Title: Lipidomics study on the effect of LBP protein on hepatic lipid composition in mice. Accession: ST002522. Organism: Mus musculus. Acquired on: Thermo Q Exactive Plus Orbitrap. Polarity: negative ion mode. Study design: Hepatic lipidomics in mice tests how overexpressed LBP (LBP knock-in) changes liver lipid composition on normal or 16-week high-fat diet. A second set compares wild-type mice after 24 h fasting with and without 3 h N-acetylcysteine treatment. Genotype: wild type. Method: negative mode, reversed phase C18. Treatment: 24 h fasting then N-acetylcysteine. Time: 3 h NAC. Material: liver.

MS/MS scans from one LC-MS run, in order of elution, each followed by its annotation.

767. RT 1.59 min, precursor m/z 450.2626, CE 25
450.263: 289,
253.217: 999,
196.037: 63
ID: Level 3: LPE 16:1 | C21H42NO7P | [M-H]-. The chain is known only by its carbons and double bonds.
Peak formulas, by exact mass: m/z 196.037 C5H11NO5P- | m/z 253.217 C16H29O2- loss of C5H12NO5P | m/z 450.263 C21H41NO7P- (precursor)

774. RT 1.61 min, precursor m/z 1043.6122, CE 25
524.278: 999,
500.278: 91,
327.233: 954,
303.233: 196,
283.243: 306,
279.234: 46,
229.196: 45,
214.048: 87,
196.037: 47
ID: Unassigned.

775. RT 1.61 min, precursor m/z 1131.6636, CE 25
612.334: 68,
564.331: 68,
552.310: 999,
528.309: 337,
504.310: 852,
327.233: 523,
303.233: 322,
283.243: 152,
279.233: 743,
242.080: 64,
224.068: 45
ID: Unknown.

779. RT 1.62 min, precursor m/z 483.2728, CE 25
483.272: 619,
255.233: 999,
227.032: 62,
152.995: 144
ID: lysophosphatidylglycerol; LPG 16:0; C22H45O9P; [M-H]-.
Peak formulas, by exact mass: m/z 152.995 C3H6O5P- | m/z 227.032 C6H12O7P- | m/z 255.233 C16H31O2- | m/z 483.272 C22H44O9P- (precursor)

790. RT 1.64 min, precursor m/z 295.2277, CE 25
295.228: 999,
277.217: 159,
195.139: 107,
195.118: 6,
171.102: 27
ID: The ion is C18H31O3-. Likely class: Fatty Acyls.
Peak formulas, by exact mass: m/z 171.102 C9H15O3- loss of C9H16 | m/z 195.139 C12H19O2- loss of C6H12O | m/z 277.217 C18H29O2- loss of H2O | m/z 295.228 C18H31O3- (precursor)

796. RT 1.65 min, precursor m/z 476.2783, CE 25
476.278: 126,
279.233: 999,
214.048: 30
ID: Ion C23H43NO7P-, likely [M-H]- of C23H44NO7P; structure open.
Peak formulas, by exact mass: m/z 279.233 C18H31O2- loss of C5H12NO5P | m/z 476.278 C23H43NO7P- (precursor)

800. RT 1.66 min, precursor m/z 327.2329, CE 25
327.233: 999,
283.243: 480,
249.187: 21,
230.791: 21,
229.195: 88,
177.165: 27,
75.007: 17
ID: The ion is C22H31O2-. Possibly formed in the source.
Peak formulas, by exact mass: m/z 177.165 C13H21- loss of C9H10O2 | m/z 229.195 C17H25- loss of C5H6O2 | m/z 249.187 C16H25O2- loss of C6H6 | m/z 283.243 C21H31- loss of CO2 | m/z 327.233 C22H31O2- (precursor)

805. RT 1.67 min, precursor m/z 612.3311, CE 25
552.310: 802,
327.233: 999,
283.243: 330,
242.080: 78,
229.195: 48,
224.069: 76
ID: Level 3: LPC 22:6 | C30H50NO7P | [M+HCOO]-. Double-bond position and branching are not determined.
Peak formulas, by exact mass: m/z 224.069 C7H15NO5P- | m/z 229.195 C17H25- | m/z 242.080 C7H17NO6P- | m/z 283.243 C21H31- | m/z 327.233 C22H31O2- | m/z 552.310 C29H47NO7P- loss of C2H4O2

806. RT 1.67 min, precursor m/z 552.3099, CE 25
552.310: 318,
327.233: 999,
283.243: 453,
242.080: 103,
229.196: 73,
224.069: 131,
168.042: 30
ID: The ion is C29H47NO7P-.
Peak formulas, by exact mass: m/z 224.069 C7H15NO5P- | m/z 229.196 C17H25- | m/z 242.080 C7H17NO6P- | m/z 283.243 C21H31- | m/z 327.233 C22H31O2- | m/z 552.310 C29H47NO7P- (precursor)

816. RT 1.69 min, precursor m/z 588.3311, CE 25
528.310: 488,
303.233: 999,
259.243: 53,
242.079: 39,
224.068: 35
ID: Lipid: LPC 20:4 (C28H50NO7P, [M+HCOO]-). Double-bond position and branching are not determined.
Peak formulas, by exact mass: m/z 259.243 C19H31- | m/z 303.233 C20H31O2- | m/z 528.310 C27H47NO7P- loss of C2H4O2

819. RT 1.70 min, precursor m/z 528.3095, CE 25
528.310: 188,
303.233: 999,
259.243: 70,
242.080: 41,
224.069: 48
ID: Ion C27H47NO7P-, likely [M-H]- of C27H48NO7P; structure open.
Peak formulas, by exact mass: m/z 224.069 C7H15NO5P- | m/z 242.080 C7H17NO6P- | m/z 259.243 C19H31- | m/z 303.233 C20H31O2- | m/z 528.310 C27H47NO7P- (precursor)

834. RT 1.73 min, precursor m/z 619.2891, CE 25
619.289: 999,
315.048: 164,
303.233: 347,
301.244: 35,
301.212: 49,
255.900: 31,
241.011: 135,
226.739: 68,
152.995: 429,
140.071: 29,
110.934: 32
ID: Lipid: LPI 20:4 (C29H49O12P, [M-H]-).
Peak formulas, by exact mass: m/z 152.995 C3H6O5P- | m/z 241.011 C6H10O8P- | m/z 303.233 C20H31O2- | m/z 315.048 C9H16O10P- | m/z 619.289 C29H48O12P- (precursor)

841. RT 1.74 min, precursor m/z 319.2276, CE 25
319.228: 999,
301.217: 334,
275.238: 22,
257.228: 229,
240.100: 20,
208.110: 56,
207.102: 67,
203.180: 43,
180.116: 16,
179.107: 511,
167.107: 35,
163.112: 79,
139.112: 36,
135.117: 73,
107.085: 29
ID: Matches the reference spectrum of FA 20:4;O: C20H32O3, ion [M-H]-. The places of the oxygens and of any double bond are not determined.
Peak formulas, by exact mass: m/z 139.112 C9H15O- loss of C11H16O2 | m/z 163.112 C11H15O- loss of C9H16O2 | m/z 179.107 C11H15O2- loss of C9H16O | m/z 203.180 C15H23- loss of C5H8O3 | m/z 207.102 C12H15O3- loss of C8H16 | m/z 208.110 C12H16O3-• | m/z 257.228 C19H29- loss of CH2O3 | m/z 275.238 C19H31O- loss of CO2 | m/z 301.217 C20H29O2- loss of H2O | m/z 319.228 C20H31O3- (precursor)

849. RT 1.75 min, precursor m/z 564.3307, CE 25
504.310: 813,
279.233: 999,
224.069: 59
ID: Fragments are those of a lysophosphatidylcholine. Mass fits LPC 18:2, C26H50NO7P, as [M+HCOO]-.
Peak formulas, by exact mass: m/z 224.069 C7H15NO5P- | m/z 279.233 C18H31O2- | m/z 504.310 C25H47NO7P- loss of C2H4O2

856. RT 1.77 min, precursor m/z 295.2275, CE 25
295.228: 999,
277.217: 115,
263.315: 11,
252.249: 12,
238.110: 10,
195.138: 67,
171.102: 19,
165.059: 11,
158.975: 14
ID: The ion is C18H31O3-. Possibly formed in the source.
Peak formulas, by exact mass: m/z 171.102 C9H15O3- loss of C9H16 | m/z 195.138 C12H19O2- loss of C6H12O | m/z 277.217 C18H29O2- loss of H2O | m/z 295.228 C18H31O3- (precursor)

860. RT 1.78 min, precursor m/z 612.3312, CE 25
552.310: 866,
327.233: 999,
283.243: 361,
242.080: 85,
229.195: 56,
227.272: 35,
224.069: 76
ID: LPC 22:6, C30H50NO7P, [M+HCOO]-; lysophosphatidylcholine by its class-specific fragments. The chain is known only by its carbons and double bonds.
Peak formulas, by exact mass: m/z 224.069 C7H15NO5P- | m/z 229.195 C17H25- | m/z 242.080 C7H17NO6P- | m/z 283.243 C21H31- | m/z 327.233 C22H31O2- | m/z 552.310 C29H47NO7P- loss of C2H4O2

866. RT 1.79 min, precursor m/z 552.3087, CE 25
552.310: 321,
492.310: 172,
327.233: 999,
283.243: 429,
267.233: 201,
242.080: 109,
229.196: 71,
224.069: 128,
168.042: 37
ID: Ion C29H47NO7P-, likely [M-H]- of C29H48NO7P; structure open.
Chance of each structure for C29H48NO7P [M-H]-: 0.13 CCC=CCC=CCC=CCC=CCC=CCC=CCCC(=O)OCC(O)COP(=O)(O)OCCN(C)C (in silico) | 0.87 other
Peak formulas, by exact mass: m/z 224.069 C7H15NO5P- | m/z 229.196 C17H25- | m/z 242.080 C7H17NO6P- | m/z 267.233 C17H31O2- | m/z 283.243 C21H31- | m/z 327.233 C22H31O2- | m/z 552.310 C29H47NO7P- (precursor)

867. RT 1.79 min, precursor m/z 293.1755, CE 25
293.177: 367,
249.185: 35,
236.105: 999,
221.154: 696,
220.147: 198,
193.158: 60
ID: Ion C17H25O4-, likely [M-H]- of C17H26O4; structure open.
Chance of each structure for C17H26O4 [M-H]-: 0.37 CC(C)(C)C1=CC(O)(CCC(=O)O)C=C(C(C)(C)C)C1=O | 0.04 CCOC(=O)C1=CC(O)(C(C)(C)C)C(=O)C(C(C)(C)C)=C1 | 0.04 (3,5-ditert-butyl-4-hydroxyphenyl) 3-hydroxypropanoate, CC(C)(C)c1cc(OC(=O)CCO)cc(C(C)(C)C)c1O | 0.55 other
Peak formulas, by exact mass: m/z 220.147 C14H20O2-• | m/z 221.154 C14H21O2- loss of C3H4O2 | m/z 236.105 C13H16O4-• | m/z 293.177 C17H25O4- (precursor)

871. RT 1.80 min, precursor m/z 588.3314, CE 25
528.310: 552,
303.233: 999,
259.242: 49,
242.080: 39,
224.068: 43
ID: Level 3: LPC 20:4 | C28H50NO7P | [M+HCOO]-.
Peak formulas, by exact mass: m/z 224.068 C7H15NO5P- | m/z 259.242 C19H31- | m/z 303.233 C20H31O2- | m/z 528.310 C27H47NO7P- loss of C2H4O2

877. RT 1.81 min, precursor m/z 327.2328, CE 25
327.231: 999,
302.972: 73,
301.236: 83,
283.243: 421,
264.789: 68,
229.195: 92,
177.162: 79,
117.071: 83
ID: The ion is C22H31O2-. Possibly formed in the source.
Peak formulas, by exact mass: m/z 117.071 C9H9- | m/z 283.243 C21H31- loss of CO2 | m/z 327.231 C22H31O2- (precursor)

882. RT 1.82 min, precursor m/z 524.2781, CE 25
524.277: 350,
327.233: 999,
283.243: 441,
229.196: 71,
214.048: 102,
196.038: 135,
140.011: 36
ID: LPE 22:6, C27H44NO7P, [M-H]-; lysophosphatidylethanolamine by its class-specific fragments.
Peak formulas, by exact mass: m/z 196.038 C5H11NO5P- | m/z 214.048 C5H13NO6P- | m/z 229.196 C17H25- | m/z 283.243 C21H31- | m/z 327.233 C22H31O2- loss of C5H12NO5P | m/z 524.277 C27H43NO7P- (precursor)

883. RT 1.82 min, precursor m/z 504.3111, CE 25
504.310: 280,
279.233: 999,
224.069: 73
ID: Ion C25H47NO7P-, likely [M-H]- of C25H48NO7P; structure open.
Chance of each structure for C25H48NO7P [M-H]-: 0.13 CCCCCC=CCC=CCCCCCCCC(=O)OCC(O)COP(=O)(O)OCCN(C)C (in silico) | 0.13 CCCCCC=CCC=CCCCCCCCC(=O)OC(CO)COP(=O)(O)OCCN(C)C | 0.74 other
Peak formulas, by exact mass: m/z 224.069 C7H15NO5P- | m/z 279.233 C18H31O2- | m/z 504.310 C25H47NO7P- (precursor)

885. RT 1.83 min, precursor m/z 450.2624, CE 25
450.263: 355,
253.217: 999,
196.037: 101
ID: LPE 16:1, C21H42NO7P, [M-H]-; lysophosphatidylethanolamine by its class-specific fragments. Double-bond position and branching are not determined.
Peak formulas, by exact mass: m/z 196.037 C5H11NO5P- | m/z 253.217 C16H29O2- loss of C5H12NO5P | m/z 450.263 C21H41NO7P- (precursor)

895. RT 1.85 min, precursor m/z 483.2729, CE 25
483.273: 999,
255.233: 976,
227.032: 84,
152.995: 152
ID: LPG 16:0, C22H45O9P, [M-H]-; lysophosphatidylglycerol by its class-specific fragments.
Peak formulas, by exact mass: m/z 152.995 C3H6O5P- | m/z 227.032 C6H12O7P- | m/z 255.233 C16H31O2- | m/z 483.273 C22H44O9P- (precursor)

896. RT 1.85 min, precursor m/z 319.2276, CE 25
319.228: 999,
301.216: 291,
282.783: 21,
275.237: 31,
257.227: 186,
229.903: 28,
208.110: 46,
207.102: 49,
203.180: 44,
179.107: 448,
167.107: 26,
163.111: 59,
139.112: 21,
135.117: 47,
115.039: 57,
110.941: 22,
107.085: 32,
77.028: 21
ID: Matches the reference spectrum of FA 20:4;O: C20H32O3, ion [M-H]-.
Peak formulas, by exact mass: m/z 139.112 C9H15O- loss of C11H16O2 | m/z 179.107 C11H15O2- loss of C9H16O | m/z 203.180 C15H23- loss of C5H8O3 | m/z 207.102 C12H15O3- loss of C8H16 | m/z 208.110 C12H16O3-• | m/z 257.227 C19H29- loss of CH2O3 | m/z 275.237 C19H31O- loss of CO2 | m/z 301.216 C20H29O2- loss of H2O | m/z 319.228 C20H31O3- (precursor)

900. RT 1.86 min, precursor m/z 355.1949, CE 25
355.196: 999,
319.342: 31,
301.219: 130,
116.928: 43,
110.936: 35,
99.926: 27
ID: Unassigned.

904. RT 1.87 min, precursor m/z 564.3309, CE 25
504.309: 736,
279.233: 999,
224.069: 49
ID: Fragments are those of a lysophosphatidylcholine. Mass fits LPC 18:2, C26H50NO7P, as [M+HCOO]-.
Peak formulas, by exact mass: m/z 224.069 C7H15NO5P- | m/z 279.233 C18H31O2- | m/z 504.309 C25H47NO7P- loss of C2H4O2

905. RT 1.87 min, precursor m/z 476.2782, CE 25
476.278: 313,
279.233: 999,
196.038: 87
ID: Ion C23H43NO7P-, likely [M-H]- of C23H44NO7P; structure open. Likely class: Glycerophospholipids.
Peak formulas, by exact mass: m/z 196.038 C5H11NO5P- | m/z 279.233 C18H31O2- loss of C5H12NO5P | m/z 476.278 C23H43NO7P- (precursor)

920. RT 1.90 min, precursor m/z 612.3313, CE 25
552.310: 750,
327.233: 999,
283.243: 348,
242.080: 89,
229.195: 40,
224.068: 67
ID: lysophosphatidylcholine; LPC 22:6; C30H50NO7P; [M+HCOO]-. The chain is known only by its carbons and double bonds.
Peak formulas, by exact mass: m/z 224.068 C7H15NO5P- | m/z 229.195 C17H25- | m/z 242.080 C7H17NO6P- | m/z 283.243 C21H31- | m/z 327.233 C22H31O2- | m/z 552.310 C29H47NO7P- loss of C2H4O2
